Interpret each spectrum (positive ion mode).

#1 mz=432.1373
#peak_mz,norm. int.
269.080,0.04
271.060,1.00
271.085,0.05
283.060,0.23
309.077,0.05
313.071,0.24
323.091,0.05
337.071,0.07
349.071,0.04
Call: Not annotated. RT 8.5 min.

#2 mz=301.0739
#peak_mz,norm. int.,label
89.005,0.06,C3H5OS+
103.021,0.09,C4H7OS+
105.000,0.05,C3H5O2S+
119.049,0.08,C8H7O+
121.028,0.09,C7H5O2+
143.049,0.07,C10H7O+
147.044,0.14,C9H7O2+
149.059,0.04,C9H9O2+
151.039,0.55,C8H7O3+
155.016,0.37,C7H7O2S+
169.032,0.58,C8H9O2S+
175.075,0.06,C11H11O2+
179.070,0.23,C10H11O3+
209.063,0.06,C11H13O2S+ (loss of C2H4O4)
211.042,1.00,C10H11O3S+ (loss of C3H6O3)
Call: The ion is C13H17O6S+. (p = 0.99). RT 8.5 min.

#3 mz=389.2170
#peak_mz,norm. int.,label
93.070,0.13,C7H9+
95.085,0.21,C7H11+
99.080,0.16,C6H11O+
107.085,0.42,C8H11+
109.065,0.09,C7H9O+
109.101,0.16,C8H13+
121.065,0.21,C8H9O+
121.101,0.36,C9H13+
123.080,0.22,C8H11O+
131.085,0.16,C10H11+
133.101,0.27,C10H13+
135.080,0.22,C9H11O+
137.096,0.14,C9H13O+
147.117,0.14,C11H15+
149.096,1.00,C10H13O+
149.132,0.32,C11H17+
151.112,0.37,C10H15O+
153.091,0.15,C9H13O2+
163.148,0.44,C12H19+
173.133,0.53,C13H17+
191.143,0.66,C13H19O+
209.154,0.35,C13H21O2+
Call: Ion C19H33O8+, likely [M+H]+ of C19H32O8; structure open. Likely class: Fatty Acyls. (p = 0.97). RT 8.6 min.

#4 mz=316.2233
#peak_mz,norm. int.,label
86.096,1.00,C5H12N+
132.101,0.12,C6H14NO2+
154.017,0.05,
157.133,0.34,C8H17N2O+
194.858,0.05,
214.121,0.05,
264.834,0.05,
Call: Ion C15H30N3O4+, likely [M+H]+ of C15H29N3O4; structure open. (p = 0.95). RT 8.6 min.
Candidates for C15H29N3O4 [M+H]+, with the chance of each: Ala-Ile-Ile, CCC(C)C(NC(=O)C(NC(=O)C(C)N)C(C)CC)C(=O)O, p=0.08 | Ala-Ile-Leu, CCC(C)C(NC(=O)C(C)N)C(=O)NC(CC(C)C)C(=O)O, p=0.06 | Ala-Leu-Ile, CCC(C)C(NC(=O)C(CC(C)C)NC(=O)C(C)N)C(=O)O, p=0.05 | Ala-Leu-Leu, CC(C)CC(NC(=O)C(CC(C)C)NC(=O)C(C)N)C(=O)O, p=0.03 | none of these, p=0.78

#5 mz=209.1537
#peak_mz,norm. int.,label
81.070,0.15,C6H9+
83.049,0.14,C5H7O+
91.054,0.14,C7H7+
93.070,0.30,C7H9+
95.085,0.18,C7H11+
99.080,0.12,C6H11O+
105.070,0.22,C8H9+
107.085,0.50,C8H11+
109.065,0.16,C7H9O+
109.101,0.17,C8H13+
119.085,0.11,C9H11+ (loss of C4H10O2)
121.065,0.11,C8H9O+ (loss of C5H12O)
121.101,0.41,C9H13+ (loss of C4H8O2)
123.080,0.18,C8H11O+ (loss of C5H10O)
125.096,0.13,C8H13O+ (loss of C5H8O)
131.085,0.17,C10H11+ (loss of C3H10O2)
133.101,0.23,C10H13+ (loss of C3H8O2)
135.080,0.14,C9H11O+ (loss of C4H10O)
139.075,0.11,C8H11O2+ (loss of C5H10)
149.096,1.00,C10H13O+ (loss of C3H8O)
149.132,0.14,C11H17+ (loss of C2H4O2)
151.112,0.44,C10H15O+ (loss of C3H6O)
Call: The ion is C13H21O2+. (p = 1.00). RT 8.6 min.

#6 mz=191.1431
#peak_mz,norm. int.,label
81.070,0.24,C6H9+
91.054,0.38,C7H7+
93.070,0.52,C7H9+ (loss of C6H10O)
95.085,0.37,C7H11+ (loss of C6H8O)
105.069,0.64,C8H9+ (loss of C5H10O)
107.049,0.35,C7H7O+ (loss of C6H12)
107.085,1.00,C8H11+ (loss of C5H8O)
109.064,0.38,C7H9O+ (loss of C6H10)
119.085,0.38,C9H11+ (loss of C4H8O)
121.064,0.80,C8H9O+ (loss of C5H10)
121.101,0.93,C9H13+ (loss of C4H6O)
123.080,0.37,C8H11O+ (loss of C5H8)
131.085,0.66,C10H11+ (loss of C3H8O)
133.101,0.42,C10H13+ (loss of C3H6O)
135.080,0.40,C9H11O+ (loss of C4H8)
143.085,0.20,C11H11+ (loss of C2H8O)
145.101,0.32,C11H13+ (loss of C2H6O)
147.117,0.28,C11H15+ (loss of C2H4O)
149.096,0.43,C10H13O+ (loss of C3H6)
158.109,0.27,C12H14+•
173.132,0.33,C13H17+ (loss of H2O)
191.143,0.25,C13H19O+ (precursor)
Call: The ion is C13H19O+. (p = 1.00). RT 8.6 min.

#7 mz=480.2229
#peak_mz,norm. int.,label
93.033,0.12,C6H5O+
106.041,0.07,
121.065,0.18,C8H9O+
125.060,0.11,C7H9O2+
149.060,0.77,C9H9O2+
151.075,0.08,C9H11O2+
153.091,0.27,C9H13O2+
167.070,0.05,C9H11O3+
177.055,0.79,C10H9O3+
181.086,0.63,C10H13O3+
191.070,0.06,C11H11O3+
209.081,1.00,C11H13O4+
210.089,0.05,
Call: Ion C24H34NO9+, likely [M+NH4]+ of C24H30O9; structure open. (p = 0.97). RT 8.6 min.

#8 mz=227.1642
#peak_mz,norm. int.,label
81.069,0.30,C6H9+
93.069,0.50,C7H9+
95.085,0.31,C7H11+
99.080,0.18,C6H11O+
105.069,0.22,C8H9+
107.049,0.20,C7H7O+
107.085,1.00,C8H11+
109.064,0.32,C7H9O+
109.101,0.31,C8H13+
119.085,0.22,C9H11+
121.065,0.18,C8H9O+
121.101,0.77,C9H13+
123.080,0.37,C8H11O+
123.116,0.19,C9H15+
131.085,0.44,C10H11+ (loss of C3H12O3)
133.101,0.52,C10H13+ (loss of C3H10O3)
135.080,0.27,
137.096,0.23,C9H13O+ (loss of C4H10O2)
149.096,0.99,C10H13O+ (loss of C3H10O2)
149.132,0.25,C11H17+ (loss of C2H6O3)
151.112,0.55,C10H15O+ (loss of C3H8O2)
173.132,0.20,C13H17+ (loss of 3 H2O)
Call: Ion C13H23O3+, likely [M+H]+ of C13H22O3; structure open. (p = 0.98). RT 8.6 min.

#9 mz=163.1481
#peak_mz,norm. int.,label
81.070,0.18,C6H9+ (loss of C6H10)
91.054,0.25,C7H7+ (loss of C5H12)
93.070,0.42,C7H9+ (loss of C5H10)
95.049,0.07,
95.085,0.20,C7H11+ (loss of C5H8)
103.054,0.06,
105.070,0.20,C8H9+ (loss of C4H10)
107.085,1.00,C8H11+ (loss of C4H8)
109.064,0.10,
119.085,0.06,C9H11+ (loss of C3H8)
121.101,0.26,C9H13+ (loss of C3H6)
135.116,0.09,C10H15+ (loss of C2H4)
163.148,0.06,C12H19+ (precursor)
Call: The ion is C12H19+. (p = 1.00). RT 8.6 min.

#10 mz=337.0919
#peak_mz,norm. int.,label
85.028,0.26,C4H5O2+
101.023,0.08,C4H5O3+
103.038,0.10,C4H7O3+
105.033,1.00,C7H5O+
123.044,0.13,C7H7O2+
159.029,0.05,C6H7O5+
179.071,0.05,C10H11O3+
Call: Best ion formula, uncertain: C16H17O8+. (p = 0.85). RT 8.7 min.

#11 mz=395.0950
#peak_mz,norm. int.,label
80.912,0.05,
147.044,0.11,C9H7O2+
159.057,0.05,
163.000,0.06,C6H4NaO4+
174.215,0.04,
199.020,0.08,C6H8NaO6+
219.063,0.75,C10H12NaO4+
261.074,0.18,
349.092,0.07,
395.095,1.00,C16H20NaO10+ (precursor)
Call: O=C(OCC(O)COC1OC(C(=O)O)C(O)C(O)C1O)c1ccccc1 or a close isomer (C16H20O10, [M+Na]+). Likely class: Organooxygen compounds. (p = 0.97). RT 8.7 min.

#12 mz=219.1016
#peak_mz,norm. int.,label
91.054,0.07,C7H7+
115.054,0.09,C9H7+
117.069,0.06,C9H9+
128.062,0.06,
129.069,0.42,C10H9+ (loss of C3H6O3)
131.049,0.06,C9H7O+ (loss of C4H8O2)
131.085,0.31,C10H11+ (loss of C3H4O3)
141.070,0.35,C11H9+ (loss of C2H6O3)
144.056,0.13,C10H8O+•
145.065,0.15,C10H9O+ (loss of C3H6O2)
157.065,0.15,C11H9O+ (loss of C2H6O2)
158.072,0.26,C11H10O+•
159.080,0.10,C11H11O+ (loss of C2H4O2)
160.053,0.08,
169.064,0.11,C12H9O+ (loss of CH6O2)
170.072,0.08,
173.060,0.12,C11H9O2+ (loss of C2H6O)
174.067,1.00,C11H10O2+•
186.067,0.25,C12H10O2+•
188.083,0.08,
189.091,0.27,C12H13O2+ (loss of CH2O)
201.090,0.17,C13H13O2+ (loss of H2O)
Call: The ion is C13H15O3+. (p = 1.00). RT 8.8 min.

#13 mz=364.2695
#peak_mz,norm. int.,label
81.069,0.33,C6H9+
83.085,0.12,C6H11+
84.044,0.66,C4H6NO+
86.060,0.37,C4H8NO+
93.069,0.16,C7H9+
95.085,0.52,C7H11+
107.085,0.22,C8H11+
109.101,0.60,C8H13+
121.101,0.45,C9H13+
123.116,0.20,C9H15+
133.101,0.20,C10H13+
135.116,0.36,C10H15+
147.116,0.16,C11H15+
149.132,0.12,C11H17+
191.179,0.19,C14H23+
203.179,0.16,C15H23+
208.206,0.13,
246.221,0.27,C17H28N+
264.232,0.46,C17H30NO+
274.216,0.81,C18H28NO+ (loss of H10O5)
292.227,1.00,C18H30NO2+ (loss of H8O4)
310.238,0.32,
Call: Ion C18H38NO6+, likely [M+H]+ of C18H37NO6; structure open. (p = 0.98). RT 8.8 min.
Candidates for C18H37NO6 [M+H]+, with the chance of each: OCCCC(O)CCCCCCCCC(O)C1NC(CO)C(O)C1O, p=0.23 | OCCCCC(O)CCCCCCCC(O)C1NC(CO)C(O)C1O (in silico), p=0.06 | OCCCC(O)C(O)CCCCCCCCC1NC(CO)C(O)C1O, p=0.04 | none of these, p=0.67

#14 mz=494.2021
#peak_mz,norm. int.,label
121.064,0.04,C8H9O+
149.059,0.20,C9H9O2+
153.090,0.07,C9H13O2+
163.038,0.07,C9H7O3+
167.070,0.06,C9H11O3+
177.055,0.28,C10H9O3+
180.078,0.05,
181.086,0.16,C10H13O3+
182.093,0.06,
191.070,0.10,C11H11O3+
192.078,0.10,C11H12O3+•
195.065,0.05,C10H11O4+
201.054,0.05,C12H9O3+
209.081,0.28,C11H13O4+
210.089,0.11,C11H14O4+•
223.060,1.00,C11H11O5+
Call: Ion C24H32NO10+, likely [M+NH4]+ of C24H28O10; structure open. (p = 0.98). RT 8.8 min.
Candidates for C24H28O10 [M+NH4]+, with the chance of each: COc1cc(C(=O)C(COC(C)=O)Oc2c(OC)cc(C)cc2OC)cc(OC)c1OC(C)=O, p=0.08 | COc1cc(C(OC(C)=O)C(C)Oc2c(OC)cc(C=CC(=O)O)cc2OC)cc(OC)c1O (in silico), p=0.04 | none of these, p=0.88

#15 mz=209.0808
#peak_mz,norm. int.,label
89.038,0.11,C7H5+
91.054,0.69,C7H7+
93.069,0.19,C7H9+
95.049,0.54,C6H7O+
97.065,0.11,C6H9O+
103.054,0.38,C8H7+
105.044,0.11,
106.041,0.99,C7H6O+•
117.033,0.11,C8H5O+ (loss of C3H8O3)
121.064,1.00,C8H9O+ (loss of C3H4O3)
125.059,0.11,C7H9O2+ (loss of C4H4O2)
131.049,0.11,C9H7O+ (loss of C2H6O3)
133.101,0.14,
134.036,0.23,C8H6O2+•
137.059,0.27,C8H9O2+ (loss of C3H4O2)
137.096,0.12,C9H13O+ (loss of C2O3)
138.067,0.11,C8H10O2+•
148.051,0.18,C9H8O2+•
149.059,0.47,C9H9O2+ (loss of C2H4O2)
153.054,0.09,C8H9O3+ (loss of C3H4O)
153.091,0.10,C9H13O2+ (loss of C2O2)
163.075,0.09,C10H11O2+ (loss of CH2O2)
Call: The ion is C11H13O4+. (p = 1.00). RT 8.9 min.

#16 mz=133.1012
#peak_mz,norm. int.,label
91.054,0.33,C7H7+ (loss of C3H6)
93.069,0.06,C7H9+ (loss of C3H4)
95.049,0.13,
103.054,0.16,C8H7+ (loss of C2H6)
105.069,1.00,C8H9+ (loss of C2H4)
115.054,0.16,
117.069,0.31,C9H9+ (loss of CH4)
118.077,0.19,C9H10+•
131.085,0.09,
133.101,0.49,C10H13+ (precursor)
Call: The ion is C10H13+. Likely class: Benzene and substituted derivatives. (p = 1.00). RT 8.9 min.

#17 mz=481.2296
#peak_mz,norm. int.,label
115.019,0.06,
120.080,1.00,C8H10N+
130.891,0.06,
151.039,0.10,C8H7O3+
161.189,0.06,
173.128,0.64,C8H17N2O2+
201.124,0.13,
207.113,0.17,C11H15N2O2+
281.115,0.13,
341.349,0.07,
Call: Ion C22H33N4O8+, likely [M+H]+ of C22H32N4O8; structure open. Likely class: Polypeptides. (p = 0.97). RT 8.9 min.
Candidates for C22H32N4O8 [M+H]+, with the chance of each: CC(C)CC(NC(=O)C(N)CO)C(=O)NC(Cc1ccccc1)C(=O)NC(CC(=O)O)C(=O)O (in silico), p=0.15 | CCC(C)C(NC(=O)C(N)CO)C(=O)NC(Cc1ccccc1)C(=O)NC(CC(=O)O)C(=O)O (in silico), p=0.06 | none of these, p=0.79

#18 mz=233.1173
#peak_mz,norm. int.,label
91.054,0.08,C7H7+
105.070,0.09,C8H9+
117.069,0.16,C9H9+
119.085,0.19,C9H11+
128.061,0.07,
129.070,0.14,C10H9+
131.085,0.13,C10H11+
143.085,0.07,C11H11+ (loss of C3H6O3)
144.093,0.14,C11H12+•
145.065,0.24,C10H9O+ (loss of C4H8O2)
145.101,1.00,C11H13+ (loss of C3H4O3)
154.077,0.08,
157.101,0.07,C12H13+ (loss of C2H4O3)
158.072,0.07,
159.080,0.09,C11H11O+ (loss of C3H6O2)
159.116,0.13,C12H15+ (loss of C2H2O3)
169.101,0.15,C13H13+ (loss of CH2O2 + H2O)
172.088,0.16,C12H12O+•
173.060,0.07,
174.067,0.12,C11H10O2+•
187.075,0.09,C12H11O2+ (loss of C2H6O)
187.111,0.73,C13H15O+ (loss of CH2O2)
Call: Ion C14H17O3+, likely [M+H]+ of C14H16O3; structure open. (p = 0.92). RT 8.9 min.

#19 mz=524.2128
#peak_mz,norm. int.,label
93.033,0.09,C6H5O+
106.041,0.06,
121.064,0.15,C8H9O+
125.060,0.10,C7H9O2+
149.059,0.62,C9H9O2+
153.091,0.29,C9H13O2+
177.054,0.68,C10H9O3+
181.086,0.57,C10H13O3+
191.070,0.08,C11H11O3+
209.080,1.00,C11H13O4+
479.673,0.04,
Call: Ion C25H34NO11+, likely [M+NH4]+ of C25H30O11; structure open. (p = 0.91). RT 9.0 min.

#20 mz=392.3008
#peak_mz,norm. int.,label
86.060,0.05,C4H8NO+
88.075,1.00,C4H10NO+
100.075,0.05,C5H10NO+
338.268,0.05,C20H36NO3+ (loss of 3 H2O)
356.280,0.13,
374.291,0.12,
392.301,0.06,C20H42NO6+ (precursor)
Call: Ion C20H42NO6+, likely [M+H]+ of C20H41NO6; structure open. (p = 0.90). RT 9.0 min.

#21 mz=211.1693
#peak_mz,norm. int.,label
81.069,0.28,C6H9+
83.049,0.08,C5H7O+
83.085,0.06,C6H11+
91.054,0.08,C7H7+
93.069,0.16,C7H9+
95.085,0.40,C7H11+
105.069,0.10,C8H9+
107.085,0.36,C8H11+
109.064,0.15,C7H9O+
109.101,1.00,C8H13+
111.080,0.04,C7H11O+
119.085,0.25,
121.101,0.11,C9H13+ (loss of C4H10O2)
123.080,0.17,C8H11O+ (loss of C5H12O)
123.116,0.09,C9H15+ (loss of C4H8O2)
133.101,0.22,C10H13+ (loss of C3H10O2)
135.116,0.51,C10H15+ (loss of C3H8O2)
137.096,0.11,C9H13O+ (loss of C4H10O)
149.132,0.04,C11H17+ (loss of C2H6O2)
151.111,0.19,C10H15O+ (loss of C3H8O)
151.148,0.08,C11H19+ (loss of C2H4O2)
175.148,0.05,C13H19+ (loss of 2 H2O)
Call: The ion is C13H23O2+. (p = 1.00). RT 9.0 min.

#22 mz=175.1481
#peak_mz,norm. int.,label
81.070,0.12,C6H9+ (loss of C7H10)
91.054,0.18,C7H7+ (loss of C6H12)
93.070,0.05,C7H9+ (loss of C6H10)
95.085,0.06,C7H11+ (loss of C6H8)
105.069,0.37,C8H9+ (loss of C5H10)
107.085,0.07,C8H11+ (loss of C5H8)
115.054,0.06,
117.070,0.08,C9H9+ (loss of C4H10)
119.085,0.87,C9H11+ (loss of C4H8)
131.085,0.15,C10H11+ (loss of C3H8)
133.101,1.00,C10H13+ (loss of C3H6)
145.101,0.21,C11H13+ (loss of C2H6)
146.109,0.05,
147.116,0.15,C11H15+ (loss of C2H4)
160.124,0.07,
175.148,0.23,C13H19+ (precursor)
Call: The ion is C13H19+. (p = 1.00). RT 9.0 min.

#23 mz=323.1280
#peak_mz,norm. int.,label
137.059,0.36,C8H9O2+
154.140,0.08,
161.059,0.63,C10H9O2+
199.075,0.21,C13H11O2+
202.077,0.13,C16H10+•
203.085,0.42,C16H11+
231.080,0.95,C17H11O+ (loss of C3H8O3)
232.090,0.15,
235.073,0.09,
235.114,0.08,
247.075,0.09,C17H11O2+ (loss of C3H8O2)
248.083,0.52,C17H12O2+•
259.075,1.00,C18H11O2+ (loss of C2H8O2)
260.083,0.56,C18H12O2+•
263.107,0.66,C18H15O2+ (loss of C2H4O2)
276.078,0.44,C18H12O3+•
277.086,0.17,
279.064,0.14,C17H11O4+ (loss of C3H8)
291.102,0.89,
293.082,0.17,
306.268,0.10,
308.106,0.15,
Call: The ion is C20H19O4+. (p = 1.00). RT 9.1 min.

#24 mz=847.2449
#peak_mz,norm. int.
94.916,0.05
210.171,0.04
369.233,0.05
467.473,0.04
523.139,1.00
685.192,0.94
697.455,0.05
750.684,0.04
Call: No confident match or formula. RT 9.1 min.

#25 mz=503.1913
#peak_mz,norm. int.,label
133.064,0.05,C9H9O+
137.059,1.00,C8H9O2+
161.059,0.28,C10H9O2+
175.075,0.40,C11H11O2+
187.075,0.21,C12H11O2+
199.075,0.18,C13H11O2+
219.080,0.10,C16H11O+
231.080,0.08,C17H11O+
247.075,0.12,C17H11O2+
251.106,0.45,C17H15O2+
255.065,0.17,
259.075,0.09,C18H11O2+
263.107,0.12,C18H15O2+
279.102,0.32,C18H15O3+
291.102,0.29,C19H15O3+
292.110,0.09,
296.105,0.05,
311.128,0.26,C19H19O4+
323.128,0.13,
Call: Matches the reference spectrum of Dehydrodiconiferyl alcohol 4-O-beta-D-glucopyranoside. Formula C26H32O11, ion [M+H-H2O]+, structure OC1C(Oc2ccc(C3Oc4c(OC)cc(C=CCO)cc4C3CO)cc2OC)OC(CO)C(O)C1O. A positional isomer or stereoisomer could give the same spectrum. Compound class: Phenylpropanoids and polyketides > 2-arylbenzofuran flavonoids. RT 9.1 min.

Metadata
Species: Sorghum bicolor
MS platform: Orbitrap Fusion
Run details: strain: accession PI56; material: root; method: HSS T3 reversed-phase LC, positive ESI, Orbitrap Fusion
Data set: Sorghum Root Metabolomics
